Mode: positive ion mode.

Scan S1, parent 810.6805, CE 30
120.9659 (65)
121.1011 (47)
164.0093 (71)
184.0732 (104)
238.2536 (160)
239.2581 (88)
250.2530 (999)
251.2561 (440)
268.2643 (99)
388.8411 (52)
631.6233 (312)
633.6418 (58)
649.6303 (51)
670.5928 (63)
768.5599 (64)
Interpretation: Lipid HexCer 42:2;O2 (C48H91NO8, [M+H]+); chains and positions are not fixed. Estimated probability 0.92. Elutes at 1066 s.
Annotated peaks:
121.1011 = C9H13+
184.0732 = C9H12O4+•
250.2530 = C17H32N+

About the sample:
Sample origin: Caenorhabditis elegans
Mass spectrometer: Thermo Orbitrap ID-X Tribrid
Study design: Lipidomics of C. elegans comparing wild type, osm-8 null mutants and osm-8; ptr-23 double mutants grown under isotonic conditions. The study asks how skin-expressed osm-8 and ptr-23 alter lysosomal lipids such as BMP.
This injection: medium: NGM plates with OP50, 51 mM NaCl; time: day 1 adult; material: whole worms (day 1 adults); method: positive mode lipidomics, C18; genotype: osm-8(dr170) ptr-23(dr180) double mutant
Project: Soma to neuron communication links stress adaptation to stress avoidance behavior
